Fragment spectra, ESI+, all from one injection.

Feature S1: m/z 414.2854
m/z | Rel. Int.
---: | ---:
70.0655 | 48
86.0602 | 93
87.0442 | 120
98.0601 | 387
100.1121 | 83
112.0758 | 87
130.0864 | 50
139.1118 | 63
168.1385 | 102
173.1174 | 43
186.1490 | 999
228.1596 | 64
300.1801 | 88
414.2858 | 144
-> C22H40NO6+; most likely C22H39NO6 as [M+H]+. No structure assigned. RT 8.9 min.
Peak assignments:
  m/z 414.2858 precursor
  m/z 300.1801 C15H26NO5+
  m/z 228.1596 C12H22NO3+
  m/z 186.1490 C10H20NO2+
  m/z 173.1174 C9H17O3+
  m/z 168.1385 C10H18NO+
  m/z 139.1118 C9H15O+
  m/z 130.0864 C6H12NO2+
  m/z 112.0758 C6H10NO+
  m/z 100.1121 C6H14N+
  m/z 98.0601 C5H8NO+
  m/z 87.0442 C4H7O2+
  m/z 86.0602 C4H8NO+
  m/z 70.0655 C4H8N+

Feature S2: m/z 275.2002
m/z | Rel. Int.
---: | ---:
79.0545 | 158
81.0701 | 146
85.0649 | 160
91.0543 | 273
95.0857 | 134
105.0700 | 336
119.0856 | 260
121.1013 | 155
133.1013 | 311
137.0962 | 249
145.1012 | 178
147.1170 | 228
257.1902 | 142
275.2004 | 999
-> The ion is C18H27O2+. RT 8.9 min.
Peak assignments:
  m/z 275.2004 precursor
  m/z 257.1902 C18H25O+ (H2O lost)
  m/z 147.1170 C11H15+
  m/z 145.1012 C11H13+
  m/z 137.0962 C9H13O+
  m/z 133.1013 C10H13+
  m/z 121.1013 C9H13+
  m/z 119.0856 C9H11+
  m/z 105.0700 C8H9+
  m/z 95.0857 C7H11+
  m/z 91.0543 C7H7+
  m/z 85.0649 C5H9O+
  m/z 81.0701 C6H9+
  m/z 79.0545 C6H7+

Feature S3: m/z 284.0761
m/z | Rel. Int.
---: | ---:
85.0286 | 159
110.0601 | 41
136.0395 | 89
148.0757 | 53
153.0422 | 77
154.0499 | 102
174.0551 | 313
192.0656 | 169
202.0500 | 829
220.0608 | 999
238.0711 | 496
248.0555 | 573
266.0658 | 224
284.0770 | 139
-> C12H14NO7+; most likely C12H13NO7 as [M+H]+. No structure assigned. RT 8.9 min.
Peak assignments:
  m/z 284.0770 precursor
  m/z 266.0658 C12H12NO6+ (H2O lost)
  m/z 248.0555 C12H10NO5+ (2 H2O lost)
  m/z 238.0711 C11H12NO5+ (CH2O2 lost)
  m/z 220.0608 C11H10NO4+ (CH2O2 + H2O lost)
  m/z 202.0500 C11H8NO3+ (CH6O4 lost)
  m/z 192.0656 C10H10NO3+ (C2H4O4 lost)
  m/z 174.0551 C10H8NO2+
  m/z 154.0499 C7H8NO3+
  m/z 148.0757 C9H10NO+
  m/z 136.0395 C7H6NO2+
  m/z 110.0601 C6H8NO+
  m/z 85.0286 C4H5O2+
Structure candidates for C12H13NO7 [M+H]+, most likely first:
  O=C(O)CCC(Nc1cc(C(=O)O)ccc1O)C(=O)O 21%
  O=C(O)CCC(Nc1c(O)cccc1C(=O)O)C(=O)O 4%
  other 75%

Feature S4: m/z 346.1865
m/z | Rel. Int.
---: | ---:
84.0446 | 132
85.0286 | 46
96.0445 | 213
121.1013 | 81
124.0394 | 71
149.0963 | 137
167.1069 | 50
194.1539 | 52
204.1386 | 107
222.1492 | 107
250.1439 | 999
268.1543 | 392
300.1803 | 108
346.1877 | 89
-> C16H28NO7+; most likely C16H27NO7 as [M+H]+. No structure assigned. RT 8.9 min.
Peak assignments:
  m/z 346.1877 precursor
  m/z 300.1803 C15H26NO5+ (CH2O2 lost)
  m/z 268.1543 C14H22NO4+ (C2H6O3 lost)
  m/z 250.1439 C14H20NO3+ (C2H8O4 lost)
  m/z 222.1492 C13H20NO2+
  m/z 204.1386 C13H18NO+
  m/z 194.1539 C12H20NO+
  m/z 167.1069 C10H15O2+
  m/z 149.0963 C10H13O+
  m/z 124.0394 C6H6NO2+
  m/z 121.1013 C9H13+
  m/z 96.0445 C5H6NO+
  m/z 85.0286 C4H5O2+
  m/z 84.0446 C4H6NO+

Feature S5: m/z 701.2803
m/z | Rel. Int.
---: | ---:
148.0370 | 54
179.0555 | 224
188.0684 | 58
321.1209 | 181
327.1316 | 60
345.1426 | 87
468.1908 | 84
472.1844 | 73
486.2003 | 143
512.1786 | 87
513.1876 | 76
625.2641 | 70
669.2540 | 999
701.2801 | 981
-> C35H42N4NaO10+; most likely C35H42N4O10 as [M+Na]+. No structure assigned. RT 8.9 min.
Peak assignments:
  m/z 701.2801 precursor
  m/z 669.2540 C34H38N4NaO9+ (CH4O lost)
  m/z 512.1786 C27H27N3NaO6+
  m/z 486.2003 C26H29N3NaO5+
  m/z 472.1844 C25H27N3NaO5+
  m/z 345.1426 C16H22N2NaO5+
  m/z 327.1316 C16H20N2NaO4+
  m/z 188.0684 C9H11NNaO2+
  m/z 148.0370 C6H7NNaO2+
Structure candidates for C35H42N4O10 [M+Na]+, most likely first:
  Hv-NCC-1, COC(=O)C1C(=O)c2c([nH]c(Cc3[nH]c(C=O)c(C)c3CCO)c2C)C1c1[nH]c(CC2NC(=O)C(C(O)CO)=C2C)c(C)c1CCC(=O)O 40%
  other 60%

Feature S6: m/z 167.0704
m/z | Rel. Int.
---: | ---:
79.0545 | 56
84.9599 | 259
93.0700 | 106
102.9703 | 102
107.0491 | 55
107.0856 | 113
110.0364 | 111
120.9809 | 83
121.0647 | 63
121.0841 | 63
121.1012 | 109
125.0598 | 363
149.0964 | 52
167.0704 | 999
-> C9H11O3+; most likely C9H10O3 as [M+H]+. No structure assigned. RT 9.0 min.
Peak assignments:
  m/z 167.0704 precursor
  m/z 125.0598 C7H9O2+ (C2H2O lost)
  m/z 121.0647 C8H9O+ (CH2O2 lost)
  m/z 110.0364 C6H6O2+•
  m/z 107.0491 C7H7O+ (C2H4O2 lost)
  m/z 93.0700 C7H9+ (C2H2O3 lost)
  m/z 79.0545 C6H7+ (C3H4O3 lost)

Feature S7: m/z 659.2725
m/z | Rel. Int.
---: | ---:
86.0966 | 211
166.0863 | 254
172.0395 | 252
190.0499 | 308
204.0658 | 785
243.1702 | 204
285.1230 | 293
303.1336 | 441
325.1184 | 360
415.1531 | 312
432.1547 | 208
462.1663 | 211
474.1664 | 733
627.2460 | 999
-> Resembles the [M+H]+ spectrum of Ep-PxB-6 (C=CC1=C(C)C(=Cc2[nH]c(C3c4[nH]c(Cc5[nH]c(C=O)c(C)c5CCO)c(C)c4C(=O)C3C(=O)OC)c(CCC(=O)O)c2C)NC1=O, m/z 643.2762); the precursor differs by +O. Likely C35H38N4O9, observed as [M+H]+. Likely change: an extra oxygen (hydroxylated or oxidized form). The link is tentative. RT 9.0 min.
Peak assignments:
  m/z 627.2460 C34H35N4O8+ (CH4O lost)
  m/z 474.1664 C26H24N3O6+
  m/z 462.1663 C25H24N3O6+
  m/z 432.1547 C24H22N3O5+
  m/z 415.1531 C26H23O5+
  m/z 325.1184 C18H17N2O4+
  m/z 303.1336 C16H19N2O4+
  m/z 285.1230 C16H17N2O3+
  m/z 204.0658 C11H10NO3+
  m/z 190.0499 C10H8NO3+
  m/z 172.0395 C10H6NO2+
  m/z 166.0863 C9H12NO2+

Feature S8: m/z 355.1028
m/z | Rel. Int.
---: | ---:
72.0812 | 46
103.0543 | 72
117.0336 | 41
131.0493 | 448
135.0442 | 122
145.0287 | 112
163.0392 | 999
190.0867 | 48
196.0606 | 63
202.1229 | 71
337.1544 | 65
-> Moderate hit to Chlorogenic Acid, O=C(C=Cc1ccc(O)c(O)c1)OC1CC(O)(C(=O)O)CC(O)C1O; C16H18O9 as [M+H]+. The formula is firmer than the structure. Ambiguous: Cryptochlorogenic acid (O=C(C=Cc1ccc(O)c(O)c1)OC1C(O)CC(O)(C(=O)O)CC1O) fits too. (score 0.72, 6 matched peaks). RT 9.0 min.
Peak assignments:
  m/z 163.0392 C9H7O3+
  m/z 145.0287 C9H5O2+
  m/z 135.0442 C8H7O2+
  m/z 117.0336 C8H5O+

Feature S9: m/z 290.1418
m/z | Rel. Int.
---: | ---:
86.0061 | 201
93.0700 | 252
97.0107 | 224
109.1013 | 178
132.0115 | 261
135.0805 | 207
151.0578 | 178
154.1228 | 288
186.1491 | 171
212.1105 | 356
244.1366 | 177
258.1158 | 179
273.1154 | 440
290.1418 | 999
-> C13H24NO4S+; most likely C13H23NO4S as [M+H]+. No structure assigned. Class: Carboxylic acids and derivatives. RT 9.0 min.
Peak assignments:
  m/z 290.1418 precursor
  m/z 273.1154 C13H21O4S+ (NH3 lost)
  m/z 258.1158 C12H20NO3S+ (CH4O lost)
  m/z 244.1366 C12H22NO2S+ (CH2O2 lost)
  m/z 212.1105 C11H18NOS+ (C2H6O3 lost)
  m/z 186.1491 C10H20NO2+
  m/z 154.1228 C9H16NO+
  m/z 151.0578 C9H11S+
  m/z 135.0805 C9H11O+
  m/z 132.0115 C4H6NO2S+
  m/z 109.1013 C8H13+
  m/z 97.0107 C5H5S+
  m/z 93.0700 C7H9+
  m/z 86.0061 C3H4NS+
Structure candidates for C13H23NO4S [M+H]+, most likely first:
  COC(=O)CCCCCCCC1NC(C(=O)O)CS1 (in silico) 19%
  other 81%

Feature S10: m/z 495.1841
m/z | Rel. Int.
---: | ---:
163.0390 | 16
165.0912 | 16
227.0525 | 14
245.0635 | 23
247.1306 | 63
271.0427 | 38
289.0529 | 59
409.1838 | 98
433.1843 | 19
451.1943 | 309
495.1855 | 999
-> C22H32NaO11+; most likely C22H32O11 as [M+Na]+. No structure assigned. RT 9.0 min.
Peak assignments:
  m/z 495.1855 precursor
  m/z 451.1943 C21H32NaO9+ (CO2 lost)
  m/z 433.1843 C21H30NaO8+ (CH2O3 lost)
  m/z 409.1838 C19H30NaO8+ (C3H2O3 lost)
  m/z 289.0529 C9H14NaO9+
  m/z 271.0427 C9H12NaO8+
  m/z 247.1306 C13H20NaO3+
  m/z 245.0635 C8H14NaO7+
  m/z 227.0525 C8H12NaO6+
  m/z 165.0912 C10H13O2+
  m/z 163.0390 C9H7O3+

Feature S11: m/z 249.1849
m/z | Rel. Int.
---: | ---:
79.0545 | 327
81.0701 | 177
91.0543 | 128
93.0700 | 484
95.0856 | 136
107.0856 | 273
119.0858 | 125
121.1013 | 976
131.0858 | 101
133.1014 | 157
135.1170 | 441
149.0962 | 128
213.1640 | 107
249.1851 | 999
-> The ion is C16H25O2+. RT 9.1 min.
Peak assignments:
  m/z 249.1851 precursor
  m/z 213.1640 C16H21+ (2 H2O lost)
  m/z 149.0962 C10H13O+
  m/z 135.1170 C10H15+
  m/z 133.1014 C10H13+
  m/z 131.0858 C10H11+
  m/z 121.1013 C9H13+
  m/z 119.0858 C9H11+
  m/z 107.0856 C8H11+
  m/z 95.0856 C7H11+
  m/z 93.0700 C7H9+
  m/z 91.0543 C7H7+
  m/z 81.0701 C6H9+
  m/z 79.0545 C6H7+

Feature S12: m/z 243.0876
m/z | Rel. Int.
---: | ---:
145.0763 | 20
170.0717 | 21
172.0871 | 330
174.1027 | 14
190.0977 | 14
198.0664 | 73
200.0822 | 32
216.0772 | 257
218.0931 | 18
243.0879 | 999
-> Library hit: lumichrome; C12H10N4O2; [M+H]+; Cc1cc2nc3nc(O)nc(O)c3nc2cc1C. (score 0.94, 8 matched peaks). RT 9.1 min.
Peak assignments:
  m/z 243.0879 precursor
  m/z 216.0772 C11H10N3O2+ (HCN lost)
  m/z 200.0822 C11H10N3O+ (HNCO lost)
  m/z 198.0664 C11H8N3O+ (CH3NO lost)
  m/z 172.0871 C10H10N3+ (C2HNO2 lost)
  m/z 170.0717 C10H8N3+ (C2H3NO2 lost)
  m/z 145.0763 C9H9N2+ (C3H2N2O2 lost)

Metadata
Organism or sample type: Solanum lycopersicum
Instrument: Q Exactive
Study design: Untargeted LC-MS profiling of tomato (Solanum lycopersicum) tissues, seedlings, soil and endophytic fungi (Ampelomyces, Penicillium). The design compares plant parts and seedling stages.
Extract: methanol-water (1:1)
Material: Endocarp
Method: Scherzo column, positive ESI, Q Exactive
Title: Tomato Endophyte Positive Mode
MassIVE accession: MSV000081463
